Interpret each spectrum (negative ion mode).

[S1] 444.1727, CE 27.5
59.014:14[C2H3O2-] 61.988:100 71.014:7[C3H3O2-] 85.030:4 89.025:4 93.035:4 97.030:3 101.025:5[C4H5O3-] 108.022:7 109.029:4 119.050:4[C8H7O-] 121.030:3 125.025:3 137.024:4[C7H5O3-] 139.040:8[C7H7O3-] 152.012:8 153.019:3 384.185:6
-> The ion is best explained as C16H30NO13-.

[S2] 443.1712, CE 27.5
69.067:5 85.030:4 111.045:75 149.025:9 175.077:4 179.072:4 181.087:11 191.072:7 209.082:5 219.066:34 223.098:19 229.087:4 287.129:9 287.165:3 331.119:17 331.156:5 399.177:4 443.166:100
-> No confident match or formula.

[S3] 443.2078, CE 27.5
109.030:42[C6H5O2-] 111.045:8[C6H7O2-] 113.097:5[C7H13O-] 179.072:100[C10H11O3-] 180.075:5 181.087:19[C10H13O3-] 207.066:7[C11H11O4-] 209.082:6[C11H13O4-] 230.131:8 235.133:4 245.155:12[C16H21O2-] 326.116:7 341.139:42[C20H21O5-] 342.144:5 399.218:93[C24H31O5-] 400.221:12 415.213:9[C24H31O6-] 443.205:50[C25H31O7- precursor]
-> Tentative composition C25H31O7-.

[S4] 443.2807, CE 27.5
117.035:17[C8H5O-] 119.050:8[C8H7O-] 145.030:100[C9H5O2-] 146.033:4 163.040:5[C9H7O3-] 297.243:9[C18H33O3-] 425.269:1 443.278:24[C27H39O5- precursor]
-> C27H39O5-; most likely C27H40O5 as [M-H]-. No structure assigned.
Chance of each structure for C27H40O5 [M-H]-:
  0.16 O=C(O)CCCCCCCC=CCCCCCCCCOC(=O)C=Cc1ccc(O)cc1 (in silico)
  0.04 CCCCCCC(CC=CCCCCCCCC(=O)O)OC(=O)C=Cc1ccc(O)cc1
  0.80 other

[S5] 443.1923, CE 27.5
57.035:2[C3H5O-] 58.006:1 59.014:35[C2H3O2-] 71.014:25[C3H3O2-] 73.029:4[C3H5O2-] 83.014:3[C4H3O2-] 85.030:9[C4H5O2-] 89.025:16[C3H5O3-] 95.014:2[C5H3O2-] 99.009:2[C4H3O3-] 101.025:18[C4H5O3-] 113.024:10[C5H5O3-] 119.035:7[C4H7O4-] 188.801:1 189.129:2[C13H17O-] 279.127:1 443.192:100[C21H31O10- precursor]
-> C21H31O10-; most likely C21H32O10 as [M-H]-. No structure assigned. Likely class: Prenol lipids.
Chance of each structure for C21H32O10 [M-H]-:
  0.16 dihydrophaseic acid 4-O-glucoside, CC(C=CC1(O)C2(C)COC1(C)CC(OC1OC(CO)C(O)C(O)C1O)C2)=CC(=O)O
  0.84 other

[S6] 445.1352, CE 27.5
59.014:44[C2H3O2-] 71.014:21[C3H3O2-] 85.029:6[C4H5O2-] 85.066:11[C5H9O-] 89.024:22[C3H5O3-] 101.024:18[C4H5O3-] 113.025:9[C5H5O3-] 119.035:10[C4H7O4-] 123.082:7[C8H11O-] 125.025:17[C6H5O3-] 131.072:56[C6H11O3-] 169.014:20[C7H5O5-] 211.025:9[C9H7O6-] 237.113:8[C13H17O4-] 271.046:7[C11H11O8-] 293.124:76[C12H21O8-] 294.128:6 445.135:100[C19H25O12- precursor]
-> C19H25O12-; most likely C19H26O12 as [M-H]-. No structure assigned.

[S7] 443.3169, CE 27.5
85.030:100[C4H5O2-] 86.033:2 111.045:4 181.087:4 209.082:4 271.133:1 272.142:2 273.113:1 287.165:2 288.137:1 331.155:3 399.218:2 443.318:21[C28H43O4- precursor]
-> The ion is C28H43O4-.

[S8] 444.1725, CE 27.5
59.014:11[C2H3O2-] 61.988:100 71.014:7[C3H3O2-] 73.029:2 89.025:4[C3H5O3-] 93.035:4 101.024:4 108.022:5 109.030:3 113.025:3 119.050:3 137.025:4 138.028:2 139.040:10[C7H7O3-] 152.012:4 153.020:3 237.124:2 384.183:5
-> Formula only (level 4): ion C16H30NO13-; adduct uncertain.

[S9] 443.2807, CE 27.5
117.035:17[C8H5O-] 119.050:8[C8H7O-] 145.030:100[C9H5O2-] 146.033:4 163.040:5[C9H7O3-] 297.243:9[C18H33O3-] 425.269:1 443.278:24[C27H39O5- precursor]
-> C27H39O5-; most likely C27H40O5 as [M-H]-. No structure assigned.
Chance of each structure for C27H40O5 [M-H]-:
  0.16 O=C(O)CCCCCCCC=CCCCCCCCCOC(=O)C=Cc1ccc(O)cc1 (in silico)
  0.04 CCCCCCC(CC=CCCCCCCCC(=O)O)OC(=O)C=Cc1ccc(O)cc1
  0.80 other

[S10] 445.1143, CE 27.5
59.014:4[C2H3O2-] 69.027:3 71.014:3 73.029:2 117.035:4 121.029:2 135.009:2 145.030:4[C9H5O2-] 161.024:2 165.019:3 186.032:2 253.050:6[C15H9O4-] 281.045:17[C16H9O5-] 282.053:100[C16H10O5-•] 283.061:33[C16H11O5-] 284.065:2 325.072:2 445.115:80[C22H21O10- precursor]
-> C22H21O10-; most likely C22H22O10 as [M-H]-. No structure assigned. Likely class: Flavonoids.

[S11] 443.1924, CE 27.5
55.019:2[C3H3O-] 57.034:2[C3H5O-] 58.006:1 59.014:33[C2H3O2-] 68.979:4 68.983:2 71.014:26[C3H3O2-] 73.029:5[C3H5O2-] 83.014:4[C4H3O2-] 85.030:10[C4H5O2-] 87.009:1[C3H3O3-] 89.025:17[C3H5O3-] 95.014:2[C5H3O2-] 101.024:19[C4H5O3-] 113.025:11[C5H5O3-] 119.035:7[C4H7O4-] 161.045:1[C6H9O5-] 443.193:100[C21H31O10- precursor]
-> C21H31O10-; most likely C21H32O10 as [M-H]-. No structure assigned. Likely class: Prenol lipids.
Chance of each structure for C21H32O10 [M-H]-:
  0.16 dihydrophaseic acid 4-O-glucoside, CC(C=CC1(O)C2(C)COC1(C)CC(OC1OC(CO)C(O)C(O)C1O)C2)=CC(=O)O
  0.84 other

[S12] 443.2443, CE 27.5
111.045:14[C6H7O2-] 123.082:3[C8H11O-] 125.025:8[C6H5O3-] 151.076:2[C9H11O2-] 177.056:4[C10H9O3-] 177.129:2[C12H17O-] 183.067:4[C9H11O4-] 193.087:5[C11H13O3-] 194.058:3 195.066:36[C10H11O4-] 221.082:6[C12H13O4-] 233.082:2[C13H13O4-] 237.077:21[C12H13O5-] 247.098:7[C14H15O4-] 275.093:9[C15H15O5-] 329.140:2[C19H21O5-] 371.141:3 443.244:100[C26H35O6- precursor]
-> C26H35O6-; most likely C26H36O6 as [M-H]-. No structure assigned.

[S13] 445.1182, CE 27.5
58.996:15[C2H3S-] 59.014:92[C2H3O2-] 71.014:39[C3H3O2-] 85.030:17[C4H5O2-] 87.009:33[C3H3O3-] 89.025:23[C3H5O3-] 101.025:24[C4H5O3-] 102.986:99[C3H3O2S-] 113.025:22[C5H5O3-] 161.046:19[C6H9O5-] 167.035:19[C8H7O4-] 169.015:16[C7H5O5-] 179.017:26[C9H7O2S-] 179.108:16[C11H15O2-] 195.049:35[C10H11O2S-] 205.123:24[C13H17O2-] 271.047:15[C11H11O8-] 283.049:100[C9H15O8S-]
-> C19H25O10S-; most likely C19H26O10S as [M-H]-. No structure assigned.

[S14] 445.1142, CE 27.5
59.014:2 68.977:7 121.030:3[C7H5O2-] 149.024:3[C8H5O3-] 225.055:3[C14H9O3-] 227.035:9[C13H7O4-] 241.051:81[C14H9O4-] 242.054:6 243.067:4[C14H11O4-] 253.051:3[C15H9O4-] 255.030:16 256.035:2 269.046:45[C15H9O5-] 270.051:6 298.048:74[C16H10O6-•] 299.056:100[C16H11O6-] 300.060:7 445.114:70[C22H21O10- precursor]
-> Level 3: related to the [M-H]- ion of quercitrin, CC1OC(Oc2c(-c3ccc(O)c(O)c3)oc3cc(O)cc(O)c3c2=O)C(O)C(O)C1O, with +CH2 -O (-1.9793 Da). (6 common, 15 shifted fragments) Formula C22H22O10, [M-H]-. The link is tentative.

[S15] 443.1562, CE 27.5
59.014:12[C2H3O2-] 71.014:12[C3H3O2-] 85.030:6[C4H5O2-] 101.024:10[C4H5O3-] 125.025:13[C6H5O3-] 147.009:6 149.025:12[C8H5O3-] 164.048:11[C9H8O3-•] 168.006:8 169.014:19[C7H5O5-] 175.004:31 190.027:85[C10H6O4-•] 205.051:100[C11H9O4-] 211.025:29[C9H7O6-] 223.061:20[C11H11O5-] 271.046:55[C11H11O8-] 331.066:9[C13H15O10-] 443.155:96[C20H27O11- precursor]
-> C20H27O11-; most likely C20H28O11 as [M-H]-. No structure assigned. Likely class: Cinnamic acids and derivatives.

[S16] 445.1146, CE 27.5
59.014:3 93.035:6 96.960:2 121.030:5[C7H5O2-] 137.024:4 151.004:3 165.018:2 225.056:4[C14H9O3-] 241.051:65[C14H9O4-] 242.054:4 243.067:10[C14H11O4-] 269.046:92[C15H9O5-] 270.051:15 298.048:69[C16H10O6-•] 299.056:100[C16H11O6-] 300.060:7 399.002:2 445.114:89[C22H21O10- precursor]
-> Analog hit: quercitrin | CC1OC(Oc2c(-c3ccc(O)c(O)c3)oc3cc(O)cc(O)c3c2=O)C(O)C(O)C1O | [M-H]- | delta -1.9793 | +CH2 -O. 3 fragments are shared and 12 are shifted. Formula C22H22O10, [M-H]-. Treat the relationship as a lead only. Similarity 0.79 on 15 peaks.

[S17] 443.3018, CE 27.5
57.034:6[C3H5O-] 73.029:2 81.035:2 83.050:16[C5H7O-] 109.066:5[C7H9O-] 111.082:86[C7H11O-] 112.085:3 125.098:5[C8H13O-] 129.092:3 173.082:29[C8H13O4-] 269.214:5 287.223:27[C16H31O4-] 381.281:3 399.287:6 407.334:4 425.292:4[C24H41O6-] 441.339:2 443.303:100[C24H43O7- precursor]
-> C24H43O7-; most likely C24H44O7 as [M-H]-. No structure assigned. Likely class: Fatty Acyls.

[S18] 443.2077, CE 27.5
111.045:15[C6H7O2-] 113.097:3[C7H13O-] 165.092:2[C10H13O2-] 181.087:14[C10H13O3-] 209.082:13[C11H13O4-] 257.119:3[C16H17O3-] 271.134:4[C17H19O3-] 272.142:6[C17H20O3-•] 273.115:5 287.166:11[C18H23O3-] 288.137:5[C17H20O4-•] 303.161:5[C18H23O4-] 331.155:12[C19H23O5-] 357.135:3[C20H21O6-] 358.142:3[C20H22O6-•] 399.217:6[C24H31O5-] 401.197:3[C23H29O6-] 443.208:100[C25H31O7- precursor]
-> C25H31O7-; most likely C25H32O7 as [M-H]-. No structure assigned.

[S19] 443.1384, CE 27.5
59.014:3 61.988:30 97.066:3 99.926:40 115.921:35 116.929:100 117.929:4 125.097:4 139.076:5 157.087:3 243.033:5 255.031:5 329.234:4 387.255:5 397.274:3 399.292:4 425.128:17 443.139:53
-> Not annotated.

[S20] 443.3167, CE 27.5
57.034:1[C3H5O-] 59.014:1[C2H3O2-] 83.050:1[C5H7O-] 173.118:1[C9H17O3-] 287.222:2[C16H31O4-] 363.270:1[C26H35O-] 367.300:1[C26H39O-] 369.278:2 379.304:3 381.317:1[C27H41O-] 397.310:1 399.282:1 399.328:15[C27H43O2-] 400.330:2 405.316:1 425.349:1 441.333:1 443.316:100[C28H43O4- precursor]
-> The ion is C28H43O4-.

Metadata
Study organism: Callistemon rigidus
Acquired on: Q Exactive
Study: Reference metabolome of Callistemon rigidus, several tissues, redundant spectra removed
